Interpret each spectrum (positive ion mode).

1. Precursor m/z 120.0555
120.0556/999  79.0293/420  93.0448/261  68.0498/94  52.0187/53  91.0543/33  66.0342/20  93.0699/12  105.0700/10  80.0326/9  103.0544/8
Composition C6H6N3+; not identified further. Estimated probability 1.00. RT 0.2 min.
Peak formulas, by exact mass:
- 120.0556 = C6H6N3+ precursor
- 93.0448 = C5H5N2+ (HCN lost)
- 79.0293 = C4H3N2+ (C2H3N lost)
- 66.0342 = C4H4N+ (C2H2N2 lost)
- 52.0187 = C3H2N+ (C3H4N2 lost)

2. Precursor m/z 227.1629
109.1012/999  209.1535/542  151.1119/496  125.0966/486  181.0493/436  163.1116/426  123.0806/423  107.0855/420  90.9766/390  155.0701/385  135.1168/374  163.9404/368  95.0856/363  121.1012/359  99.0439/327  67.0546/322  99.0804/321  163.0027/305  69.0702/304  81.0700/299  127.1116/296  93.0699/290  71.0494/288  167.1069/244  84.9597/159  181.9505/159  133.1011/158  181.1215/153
Likely formula C13H22O3 ([M+H]+, ion C13H23O3+). Estimated probability 0.93. RT 0.8 min.
Peak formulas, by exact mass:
- 209.1535 = C13H21O2+ (H2O lost)
- 181.1215 = C11H17O2+ (C2H6O lost)
- 167.1069 = C10H15O2+ (C3H8O lost)
- 163.1116 = C11H15O+ (C2H8O2 lost)
- 155.0701 = C8H11O3+ (C5H12 lost)
- 151.1119 = C10H15O+ (C3H8O2 lost)
- 135.1168 = C10H15+ (C3H8O3 lost)
- 133.1011 = C10H13+ (C3H10O3 lost)
- 127.1116 = C8H15O+
- 125.0966 = C8H13O+
- 123.0806 = C8H11O+
- 121.1012 = C9H13+
- 109.1012 = C8H13+
- 107.0855 = C8H11+
- 99.0804 = C6H11O+
- 99.0439 = C5H7O2+
- 95.0856 = C7H11+
- 93.0699 = C7H9+
- 81.0700 = C6H9+
- 71.0494 = C4H7O+
- 69.0702 = C5H9+
- 67.0546 = C5H7+

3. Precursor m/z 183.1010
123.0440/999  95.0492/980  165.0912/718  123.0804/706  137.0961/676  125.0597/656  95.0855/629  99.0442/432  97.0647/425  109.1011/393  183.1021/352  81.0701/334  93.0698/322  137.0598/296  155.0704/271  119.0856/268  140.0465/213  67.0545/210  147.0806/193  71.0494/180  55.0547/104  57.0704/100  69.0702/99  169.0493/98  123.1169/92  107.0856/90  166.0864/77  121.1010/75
Composition C10H15O3+; not identified further. Estimated probability 1.00. RT 0.5 min.
Peak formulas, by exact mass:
- 183.1021 = C10H15O3+ precursor
- 165.0912 = C10H13O2+ (H2O lost)
- 155.0704 = C8H11O3+ (C2H4 lost)
- 147.0806 = C10H11O+ (2 H2O lost)
- 140.0465 = C7H8O3+•
- 137.0961 = C9H13O+ (CH2O2 lost)
- 137.0598 = C8H9O2+ (C2H6O lost)
- 125.0597 = C7H9O2+ (C3H6O lost)
- 123.0804 = C8H11O+ (C2H4O2 lost)
- 123.0440 = C7H7O2+ (C3H8O lost)
- 121.1010 = C9H13+ (CH2O3 lost)
- 119.0856 = C9H11+ (CH2O2 + H2O lost)
- 109.1011 = C8H13+ (C2H2O3 lost)
- 107.0856 = C8H11+ (C2H4O3 lost)
- 99.0442 = C5H7O2+ (C5H8O lost)
- 97.0647 = C6H9O+ (C4H6O2 lost)
- 95.0855 = C7H11+ (C3H4O3 lost)
- 95.0492 = C6H7O+ (C4H8O2 lost)
- 93.0698 = C7H9+ (C3H6O3 lost)
- 81.0701 = C6H9+
- 71.0494 = C4H7O+
- 69.0702 = C5H9+
- 67.0545 = C5H7+
- 57.0704 = C4H9+
- 55.0547 = C4H7+

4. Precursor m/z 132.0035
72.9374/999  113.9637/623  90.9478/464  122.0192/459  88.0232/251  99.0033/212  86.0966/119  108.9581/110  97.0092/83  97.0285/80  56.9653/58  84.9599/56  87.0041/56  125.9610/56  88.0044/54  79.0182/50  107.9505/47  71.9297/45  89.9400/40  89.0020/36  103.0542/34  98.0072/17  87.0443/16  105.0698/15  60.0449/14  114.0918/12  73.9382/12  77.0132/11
Not annotated. RT 0.7 min.

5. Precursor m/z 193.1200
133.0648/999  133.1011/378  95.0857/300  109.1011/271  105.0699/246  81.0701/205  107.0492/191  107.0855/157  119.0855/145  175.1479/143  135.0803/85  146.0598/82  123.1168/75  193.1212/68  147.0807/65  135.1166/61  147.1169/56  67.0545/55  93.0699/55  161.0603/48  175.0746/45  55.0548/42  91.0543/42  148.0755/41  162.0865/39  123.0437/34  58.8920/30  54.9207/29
Composition C12H17O2+; not identified further. Estimated probability 0.92. RT 0.3 min.
Peak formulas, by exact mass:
- 193.1212 = C12H17O2+ precursor
- 147.1169 = C11H15+ (CH2O2 lost)
- 147.0807 = C10H11O+ (C2H6O lost)
- 135.1166 = C10H15+ (C2H2O2 lost)
- 135.0803 = C9H11O+ (C3H6O lost)
- 133.1011 = C10H13+ (C2H4O2 lost)
- 133.0648 = C9H9O+ (C3H8O lost)
- 123.1168 = C9H15+ (C3H2O2 lost)
- 119.0855 = C9H11+ (C3H6O2 lost)
- 109.1011 = C8H13+ (C4H4O2 lost)
- 107.0855 = C8H11+ (C4H6O2 lost)
- 107.0492 = C7H7O+ (C5H10O lost)
- 105.0699 = C8H9+ (C4H8O2 lost)
- 95.0857 = C7H11+ (C5H6O2 lost)
- 93.0699 = C7H9+
- 91.0543 = C7H7+
- 81.0701 = C6H9+
- 67.0545 = C5H7+
- 55.0548 = C4H7+

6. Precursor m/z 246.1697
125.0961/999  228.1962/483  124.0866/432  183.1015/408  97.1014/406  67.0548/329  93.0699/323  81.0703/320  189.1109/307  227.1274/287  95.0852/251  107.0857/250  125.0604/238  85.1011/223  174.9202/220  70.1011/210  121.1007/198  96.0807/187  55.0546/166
Composition C12H24NO4+; not identified further. Estimated probability 0.96. RT 0.7 min.
Peak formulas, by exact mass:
- 183.1015 = C10H15O3+ (C2H9NO lost)
- 125.0961 = C8H13O+
- 125.0604 = C7H9O2+
- 121.1007 = C9H13+
- 107.0857 = C8H11+
- 97.1014 = C7H13+
- 96.0807 = C6H10N+
- 95.0852 = C7H11+
- 93.0699 = C7H9+
- 85.1011 = C6H13+
- 81.0703 = C6H9+
- 67.0548 = C5H7+
- 55.0546 = C4H7+

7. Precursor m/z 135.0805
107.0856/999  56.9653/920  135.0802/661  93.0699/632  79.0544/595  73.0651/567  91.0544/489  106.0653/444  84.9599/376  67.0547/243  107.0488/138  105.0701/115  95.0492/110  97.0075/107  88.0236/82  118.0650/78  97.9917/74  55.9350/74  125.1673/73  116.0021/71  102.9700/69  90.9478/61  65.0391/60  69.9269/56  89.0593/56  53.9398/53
Composition C9H11O+; not identified further. Estimated probability 1.00. RT 0.9 min.
Peak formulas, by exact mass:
- 135.0802 = C9H11O+ precursor
- 107.0856 = C8H11+ (CO lost)
- 107.0488 = C7H7O+ (C2H4 lost)
- 105.0701 = C8H9+ (CH2O lost)
- 95.0492 = C6H7O+ (C3H4 lost)
- 93.0699 = C7H9+ (C2H2O lost)
- 91.0544 = C7H7+ (C2H4O lost)
- 79.0544 = C6H7+ (C3H4O lost)
- 67.0547 = C5H7+ (C4H4O lost)
- 65.0391 = C5H5+ (C4H6O lost)

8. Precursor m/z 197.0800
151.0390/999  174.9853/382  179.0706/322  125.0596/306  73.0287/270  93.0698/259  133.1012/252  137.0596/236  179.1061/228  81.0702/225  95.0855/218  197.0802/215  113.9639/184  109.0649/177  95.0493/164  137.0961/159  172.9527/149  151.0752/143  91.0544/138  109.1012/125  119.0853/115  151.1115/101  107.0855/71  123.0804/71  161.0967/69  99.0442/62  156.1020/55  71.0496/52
Likely formula C10H12O4 ([M+H]+, ion C10H13O4+). Likely class: Organooxygen compounds. Estimated probability 0.95. RT 0.8 min.
Possible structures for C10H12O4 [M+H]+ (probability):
- beta-Hydroxypropiovanillone, COc1cc(C(=O)CCO)ccc1O (0.10)
- other (0.90)
Peak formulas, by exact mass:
- 197.0802 = C10H13O4+ precursor
- 179.0706 = C10H11O3+ (H2O lost)
- 151.0752 = C9H11O2+ (CH2O2 lost)
- 151.0390 = C8H7O3+ (C2H6O lost)
- 137.0596 = C8H9O2+ (C2H4O2 lost)
- 125.0596 = C7H9O2+ (C3H4O2 lost)
- 123.0804 = C8H11O+ (C2H2O3 lost)
- 119.0853 = C9H11+ (CH2O4 lost)
- 109.1012 = C8H13+ (C2O4 lost)
- 109.0649 = C7H9O+ (C3H4O3 lost)
- 107.0855 = C8H11+ (C2H2O4 lost)
- 99.0442 = C5H7O2+ (C5H6O2 lost)
- 95.0855 = C7H11+
- 95.0493 = C6H7O+
- 93.0698 = C7H9+
- 91.0544 = C7H7+
- 81.0702 = C6H9+
- 73.0287 = C3H5O2+
- 71.0496 = C4H7O+

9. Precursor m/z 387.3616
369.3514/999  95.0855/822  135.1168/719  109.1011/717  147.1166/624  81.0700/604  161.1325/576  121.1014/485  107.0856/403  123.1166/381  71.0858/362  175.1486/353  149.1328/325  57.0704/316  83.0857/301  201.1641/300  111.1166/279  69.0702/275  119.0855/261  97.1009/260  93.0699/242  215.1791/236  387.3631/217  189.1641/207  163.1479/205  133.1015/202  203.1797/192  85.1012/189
Likely formula C27H46O ([M+H]+, ion C27H47O+). Likely class: Steroids and steroid derivatives. Estimated probability 0.96. RT 0.2 min.
Possible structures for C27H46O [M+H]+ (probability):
- Cholestan-3-One, CC(C)CCCC(C)C1CCC2C3CCC4CC(=O)CCC4(C)C3CCC12C (0.17)
- CC(C)CCCC(C)C1CCC2C3CCC4CC(O)CCC45CC35CCC12C (0.05)
- other (0.78)
Peak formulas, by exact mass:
- 387.3631 = C27H47O+ precursor
- 369.3514 = C27H45+ (H2O lost)
- 215.1791 = C16H23+
- 203.1797 = C15H23+
- 201.1641 = C15H21+
- 189.1641 = C14H21+
- 175.1486 = C13H19+
- 163.1479 = C12H19+
- 161.1325 = C12H17+
- 149.1328 = C11H17+
- 147.1166 = C11H15+
- 135.1168 = C10H15+
- 133.1015 = C10H13+
- 123.1166 = C9H15+
- 121.1014 = C9H13+
- 119.0855 = C9H11+
- 111.1166 = C8H15+
- 109.1011 = C8H13+
- 107.0856 = C8H11+
- 97.1009 = C7H13+
- 95.0855 = C7H11+
- 93.0699 = C7H9+
- 85.1012 = C6H13+
- 83.0857 = C6H11+
- 81.0700 = C6H9+
- 71.0858 = C5H11+
- 69.0702 = C5H9+
- 57.0704 = C4H9+

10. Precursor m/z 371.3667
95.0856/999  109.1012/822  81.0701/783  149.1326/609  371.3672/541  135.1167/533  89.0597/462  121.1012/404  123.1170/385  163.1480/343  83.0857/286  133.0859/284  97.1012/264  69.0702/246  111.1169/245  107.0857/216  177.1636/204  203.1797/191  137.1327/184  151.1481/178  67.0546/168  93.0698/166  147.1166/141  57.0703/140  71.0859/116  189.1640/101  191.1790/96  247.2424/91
Composition C27H47+; not identified further. Likely class: Steroids and steroid derivatives. Estimated probability 1.00. RT 0.2 min.
Peak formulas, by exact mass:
- 371.3672 = C27H47+ precursor
- 247.2424 = C18H31+
- 203.1797 = C15H23+
- 191.1790 = C14H23+
- 189.1640 = C14H21+
- 177.1636 = C13H21+
- 163.1480 = C12H19+
- 151.1481 = C11H19+
- 149.1326 = C11H17+
- 147.1166 = C11H15+
- 137.1327 = C10H17+
- 135.1167 = C10H15+
- 123.1170 = C9H15+
- 121.1012 = C9H13+
- 111.1169 = C8H15+
- 109.1012 = C8H13+
- 107.0857 = C8H11+
- 97.1012 = C7H13+
- 95.0856 = C7H11+
- 93.0698 = C7H9+
- 83.0857 = C6H11+
- 81.0701 = C6H9+
- 71.0859 = C5H11+
- 69.0702 = C5H9+
- 67.0546 = C5H7+
- 57.0703 = C4H9+

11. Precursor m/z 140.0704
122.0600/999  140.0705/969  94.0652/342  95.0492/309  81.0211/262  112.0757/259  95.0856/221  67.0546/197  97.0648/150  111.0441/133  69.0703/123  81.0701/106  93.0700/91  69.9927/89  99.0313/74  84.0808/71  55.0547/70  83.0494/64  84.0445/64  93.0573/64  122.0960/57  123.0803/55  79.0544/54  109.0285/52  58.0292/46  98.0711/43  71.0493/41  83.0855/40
Composition C7H10NO2+; not identified further. Estimated probability 0.98. RT 0.4 min.
Peak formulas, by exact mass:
- 140.0705 = C7H10NO2+ precursor
- 122.0600 = C7H8NO+ (H2O lost)
- 112.0757 = C6H10NO+ (CO lost)
- 111.0441 = C6H7O2+ (CH3N lost)
- 109.0285 = C6H5O2+ (CH5N lost)
- 97.0648 = C6H9O+ (HNCO lost)
- 95.0492 = C6H7O+ (CH3NO lost)
- 94.0652 = C6H8N+ (CH2O2 lost)
- 84.0808 = C5H10N+ (C2O2 lost)
- 84.0445 = C4H6NO+ (C3H4O lost)
- 83.0494 = C5H7O+ (C2H3NO lost)
- 81.0701 = C6H9+ (CHNO2 lost)
- 81.0211 = C4H3NO+•
- 79.0544 = C6H7+ (CH3NO2 lost)
- 71.0493 = C4H7O+ (C3H3NO lost)
- 69.9927 = C2NO2+ (C5H10 lost)
- 69.0703 = C5H9+ (C2HNO2 lost)
- 67.0546 = C5H7+ (C2H3NO2 lost)
- 58.0292 = C2H4NO+ (C5H6O lost)
- 55.0547 = C4H7+ (C3H3NO2 lost)

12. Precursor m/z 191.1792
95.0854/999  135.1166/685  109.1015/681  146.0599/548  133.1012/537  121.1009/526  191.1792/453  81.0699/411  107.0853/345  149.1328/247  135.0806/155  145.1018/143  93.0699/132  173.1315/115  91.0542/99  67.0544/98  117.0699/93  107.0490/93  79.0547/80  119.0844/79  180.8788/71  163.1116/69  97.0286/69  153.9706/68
Composition C14H23+; not identified further. Estimated probability 1.00. RT 0.3 min.
Peak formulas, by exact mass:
- 191.1792 = C14H23+ precursor
- 149.1328 = C11H17+ (C3H6 lost)
- 135.1166 = C10H15+ (C4H8 lost)
- 133.1012 = C10H13+ (C4H10 lost)
- 121.1009 = C9H13+ (C5H10 lost)
- 109.1015 = C8H13+ (C6H10 lost)
- 107.0853 = C8H11+ (C6H12 lost)
- 95.0854 = C7H11+ (C7H12 lost)
- 93.0699 = C7H9+ (C7H14 lost)
- 91.0542 = C7H7+
- 81.0699 = C6H9+
- 79.0547 = C6H7+
- 67.0544 = C5H7+

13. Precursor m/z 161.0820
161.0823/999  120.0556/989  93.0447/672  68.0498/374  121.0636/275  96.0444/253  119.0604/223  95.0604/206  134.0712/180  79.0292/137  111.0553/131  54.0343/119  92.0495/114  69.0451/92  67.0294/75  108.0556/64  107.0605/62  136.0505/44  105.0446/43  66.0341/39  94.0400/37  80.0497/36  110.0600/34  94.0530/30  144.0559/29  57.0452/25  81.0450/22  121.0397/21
Composition C8H9N4+; not identified further. Estimated probability 1.00. RT 0.4 min.
Peak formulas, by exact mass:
- 161.0823 = C8H9N4+ precursor
- 134.0712 = C7H8N3+ (HCN lost)
- 121.0636 = C6H7N3+•
- 120.0556 = C6H6N3+ (C2H3N lost)
- 119.0604 = C7H7N2+ (CH2N2 lost)
- 108.0556 = C5H6N3+ (C3H3N lost)
- 107.0605 = C6H7N2+ (C2H2N2 lost)
- 105.0446 = C6H5N2+ (C2H4N2 lost)
- 95.0604 = C5H7N2+ (C3H2N2 lost)
- 93.0447 = C5H5N2+ (C3H4N2 lost)
- 92.0495 = C6H6N+ (C2H3N3 lost)
- 79.0292 = C4H3N2+ (C4H6N2 lost)
- 69.0451 = C3H5N2+ (C5H4N2 lost)
- 68.0498 = C4H6N+ (C4H3N3 lost)
- 67.0294 = C3H3N2+ (C5H6N2 lost)
- 54.0343 = C3H4N+

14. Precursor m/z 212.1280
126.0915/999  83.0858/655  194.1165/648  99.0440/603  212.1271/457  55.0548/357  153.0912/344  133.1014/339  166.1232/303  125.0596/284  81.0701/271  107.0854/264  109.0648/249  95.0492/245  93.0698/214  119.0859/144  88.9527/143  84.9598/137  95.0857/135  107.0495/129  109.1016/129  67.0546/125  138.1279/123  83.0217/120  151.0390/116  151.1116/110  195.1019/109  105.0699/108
Composition C11H18NO3+; not identified further. Estimated probability 1.00. RT 1.1 min.
Peak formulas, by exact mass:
- 212.1271 = C11H18NO3+ precursor
- 195.1019 = C11H15O3+ (NH3 lost)
- 194.1165 = C11H16NO2+ (H2O lost)
- 166.1232 = C10H16NO+ (CH2O2 lost)
- 153.0912 = C9H13O2+ (C2H5NO lost)
- 151.1116 = C10H15O+ (CH3NO2 lost)
- 138.1279 = C9H16N+ (C2H2O3 lost)
- 133.1014 = C10H13+ (CH5NO3 lost)
- 126.0915 = C7H12NO+ (C4H6O2 lost)
- 125.0596 = C7H9O2+ (C4H9NO lost)
- 119.0859 = C9H11+ (C2H7NO3 lost)
- 109.1016 = C8H13+
- 109.0648 = C7H9O+
- 107.0854 = C8H11+
- 107.0495 = C7H7O+
- 105.0699 = C8H9+
- 99.0440 = C5H7O2+
- 95.0857 = C7H11+
- 95.0492 = C6H7O+
- 93.0698 = C7H9+
- 83.0858 = C6H11+
- 81.0701 = C6H9+
- 67.0546 = C5H7+
- 55.0548 = C4H7+

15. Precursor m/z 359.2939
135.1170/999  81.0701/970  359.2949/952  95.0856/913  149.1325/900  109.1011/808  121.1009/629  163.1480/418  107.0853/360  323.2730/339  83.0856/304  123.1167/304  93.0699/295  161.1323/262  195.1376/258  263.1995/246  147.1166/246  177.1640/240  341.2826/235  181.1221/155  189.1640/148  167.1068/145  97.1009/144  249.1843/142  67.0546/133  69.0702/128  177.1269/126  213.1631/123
Lithocholic acid, C24H40O3, [M+H-H2O]+, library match (level 2). SMILES CC(CCC(=O)O)C1CCC2C3CCC4CC(O)CCC4(C)C3CCC12C. Belongs to Lipids and lipid-like molecules > Steroids and steroid derivatives. RT 0.4 min.
Peak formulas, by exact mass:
- 359.2949 = C24H39O2+ precursor
- 341.2826 = C24H37O+ (H2O lost)
- 263.1995 = C17H27O2+ (C7H12 lost)
- 249.1843 = C16H25O2+
- 195.1376 = C12H19O2+
- 189.1640 = C14H21+
- 181.1221 = C11H17O2+
- 177.1640 = C13H21+
- 177.1269 = C12H17O+
- 167.1068 = C10H15O2+
- 163.1480 = C12H19+
- 161.1323 = C12H17+
- 149.1325 = C11H17+
- 147.1166 = C11H15+
- 135.1170 = C10H15+
- 123.1167 = C9H15+
- 121.1009 = C9H13+
- 109.1011 = C8H13+
- 107.0853 = C8H11+
- 97.1009 = C7H13+
- 95.0856 = C7H11+
- 93.0699 = C7H9+
- 83.0856 = C6H11+
- 81.0701 = C6H9+
- 69.0702 = C5H9+
- 67.0546 = C5H7+

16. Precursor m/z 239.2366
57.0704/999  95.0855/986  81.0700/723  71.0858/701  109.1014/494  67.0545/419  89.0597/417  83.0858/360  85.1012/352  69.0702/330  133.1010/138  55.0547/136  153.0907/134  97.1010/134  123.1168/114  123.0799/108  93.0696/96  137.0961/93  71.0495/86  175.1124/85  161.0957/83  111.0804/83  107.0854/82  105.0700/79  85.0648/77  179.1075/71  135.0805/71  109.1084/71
Composition C16H31O+; not identified further. Likely class: Fatty Acyls. Estimated probability 1.00. RT 0.5 min.
Peak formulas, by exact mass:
- 123.1168 = C9H15+
- 111.0804 = C7H11O+
- 109.1014 = C8H13+
- 107.0854 = C8H11+
- 97.1010 = C7H13+
- 95.0855 = C7H11+
- 93.0696 = C7H9+
- 85.1012 = C6H13+
- 85.0648 = C5H9O+
- 83.0858 = C6H11+
- 81.0700 = C6H9+
- 71.0858 = C5H11+
- 71.0495 = C4H7O+
- 69.0702 = C5H9+
- 67.0545 = C5H7+
- 57.0704 = C4H9+
- 55.0547 = C4H7+

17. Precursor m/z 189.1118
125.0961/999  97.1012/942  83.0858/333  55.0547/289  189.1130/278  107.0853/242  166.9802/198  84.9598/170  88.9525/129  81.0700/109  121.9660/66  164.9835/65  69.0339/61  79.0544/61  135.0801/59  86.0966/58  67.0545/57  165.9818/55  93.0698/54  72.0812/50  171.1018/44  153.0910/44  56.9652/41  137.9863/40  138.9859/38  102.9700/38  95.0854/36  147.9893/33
Likely formula C9H16O4 ([M+H]+, ion C9H17O4+). Likely class: Fatty Acyls. Estimated probability 0.94. RT 1.0 min.
Possible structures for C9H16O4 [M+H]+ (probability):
- Azelaic acid, O=C(O)CCCCCCCC(=O)O (0.25)
- 3-ethylheptanedioic acid, CCC(CCCC(=O)O)CC(=O)O (0.03)
- 3,4-dimethylheptanedioic acid, CC(CCC(=O)O)C(C)CC(=O)O (0.03)
- other (0.69)
Peak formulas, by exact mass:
- 189.1130 = C9H17O4+ precursor
- 171.1018 = C9H15O3+ (H2O lost)
- 153.0910 = C9H13O2+ (2 H2O lost)
- 135.0801 = C9H11O+ (3 H2O lost)
- 125.0961 = C8H13O+ (CH2O2 + H2O lost)
- 107.0853 = C8H11+ (CH6O4 lost)
- 97.1012 = C7H13+ (C2H4O4 lost)
- 93.0698 = C7H9+ (C2H8O4 lost)
- 83.0858 = C6H11+
- 81.0700 = C6H9+
- 79.0544 = C6H7+
- 69.0339 = C4H5O+
- 67.0545 = C5H7+
- 55.0547 = C4H7+

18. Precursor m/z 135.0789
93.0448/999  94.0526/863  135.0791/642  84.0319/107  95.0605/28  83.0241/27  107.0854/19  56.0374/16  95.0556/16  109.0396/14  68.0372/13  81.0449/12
No confident match or formula. RT 0.4 min.

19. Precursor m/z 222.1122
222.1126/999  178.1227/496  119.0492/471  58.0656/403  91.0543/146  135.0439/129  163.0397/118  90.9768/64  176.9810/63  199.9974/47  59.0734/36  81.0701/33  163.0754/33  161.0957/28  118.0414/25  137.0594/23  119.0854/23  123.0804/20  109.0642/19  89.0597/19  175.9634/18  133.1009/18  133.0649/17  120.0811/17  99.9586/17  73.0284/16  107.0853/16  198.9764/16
Composition C12H16NO3+; not identified further. Estimated probability 1.00. RT 0.8 min.
Possible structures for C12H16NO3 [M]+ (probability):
- C[N+](C)(C)CC(=O)c1ccc(C(=O)O)cc1 (in silico) (0.10)
- C[N+](C)(C)C(C(=O)O)C(=O)c1ccccc1 (in silico) (0.10)
- other (0.80)
Peak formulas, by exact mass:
- 222.1126 = C12H16NO3+ precursor
- 178.1227 = C11H16NO+ (CO2 lost)
- 163.0754 = C10H11O2+ (C2H5NO lost)
- 163.0397 = C9H7O3+ (C3H9N lost)
- 161.0957 = C11H13O+ (CH3NO2 lost)
- 137.0594 = C8H9O2+ (C4H7NO lost)
- 135.0439 = C8H7O2+ (C4H9NO lost)
- 123.0804 = C8H11O+ (C4H5NO2 lost)
- 119.0854 = C9H11+
- 119.0492 = C8H7O+
- 91.0543 = C7H7+
- 81.0701 = C6H9+
- 58.0656 = C3H8N+

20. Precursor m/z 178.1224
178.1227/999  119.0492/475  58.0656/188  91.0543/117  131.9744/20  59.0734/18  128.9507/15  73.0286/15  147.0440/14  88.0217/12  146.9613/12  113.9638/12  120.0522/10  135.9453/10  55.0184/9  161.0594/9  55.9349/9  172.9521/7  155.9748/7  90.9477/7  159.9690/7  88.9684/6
Composition C11H16NO+; not identified further. Possibly formed in the source. Estimated probability 1.00. RT 0.8 min.
Peak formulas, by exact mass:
- 178.1227 = C11H16NO+ precursor
- 119.0492 = C8H7O+ (C3H9N lost)
- 91.0543 = C7H7+ (C4H9NO lost)
- 58.0656 = C3H8N+

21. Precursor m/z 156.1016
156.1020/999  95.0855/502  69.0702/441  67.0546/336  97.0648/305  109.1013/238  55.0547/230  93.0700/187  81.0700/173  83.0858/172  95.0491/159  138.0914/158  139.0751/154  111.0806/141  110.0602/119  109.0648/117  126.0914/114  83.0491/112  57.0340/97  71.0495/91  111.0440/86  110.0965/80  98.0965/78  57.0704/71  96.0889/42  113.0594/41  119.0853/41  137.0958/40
Composition C8H14NO2+; not identified further. Estimated probability 0.99. RT 0.4 min.
Peak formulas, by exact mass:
- 156.1020 = C8H14NO2+ precursor
- 139.0751 = C8H11O2+ (NH3 lost)
- 138.0914 = C8H12NO+ (H2O lost)
- 126.0914 = C7H12NO+ (CH2O lost)
- 113.0594 = C6H9O2+ (C2H5N lost)
- 111.0806 = C7H11O+ (CH3NO lost)
- 111.0440 = C6H7O2+ (C2H7N lost)
- 110.0965 = C7H12N+ (CH2O2 lost)
- 110.0602 = C6H8NO+ (C2H6O lost)
- 109.0648 = C7H9O+ (CH5NO lost)
- 98.0965 = C6H12N+ (C2H2O2 lost)
- 97.0648 = C6H9O+ (C2H5NO lost)
- 95.0855 = C7H11+ (CH3NO2 lost)
- 95.0491 = C6H7O+ (C2H7NO lost)
- 93.0700 = C7H9+ (CH5NO2 lost)
- 83.0858 = C6H11+ (C2H3NO2 lost)
- 83.0491 = C5H7O+ (C3H7NO lost)
- 81.0700 = C6H9+ (C2H5NO2 lost)
- 71.0495 = C4H7O+ (C4H7NO lost)
- 69.0702 = C5H9+ (C3H5NO2 lost)
- 67.0546 = C5H7+ (C3H7NO2 lost)
- 57.0704 = C4H9+ (C4H5NO2 lost)
- 57.0340 = C3H5O+ (C5H9NO lost)
- 55.0547 = C4H7+

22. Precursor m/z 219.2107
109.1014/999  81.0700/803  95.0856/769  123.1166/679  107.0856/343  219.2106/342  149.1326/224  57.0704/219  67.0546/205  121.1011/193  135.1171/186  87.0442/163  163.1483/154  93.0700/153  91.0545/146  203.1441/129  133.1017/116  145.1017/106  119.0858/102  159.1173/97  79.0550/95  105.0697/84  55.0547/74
Composition C16H27+; not identified further. Estimated probability 0.99. RT 0.3 min.
Peak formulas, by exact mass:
- 219.2106 = C16H27+ precursor
- 163.1483 = C12H19+ (C4H8 lost)
- 149.1326 = C11H17+ (C5H10 lost)
- 135.1171 = C10H15+ (C6H12 lost)
- 133.1017 = C10H13+ (C6H14 lost)
- 123.1166 = C9H15+ (C7H12 lost)
- 121.1011 = C9H13+ (C7H14 lost)
- 119.0858 = C9H11+
- 109.1014 = C8H13+
- 107.0856 = C8H11+
- 105.0697 = C8H9+
- 95.0856 = C7H11+
- 93.0700 = C7H9+
- 91.0545 = C7H7+
- 81.0700 = C6H9+
- 79.0550 = C6H7+
- 67.0546 = C5H7+
- 57.0704 = C4H9+
- 55.0547 = C4H7+

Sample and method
Acquired on: Q Exactive
Method: C18 positive ESI, Q Exactive
Run type: blank
Project: Amerindians UrbanizationGradient
Repository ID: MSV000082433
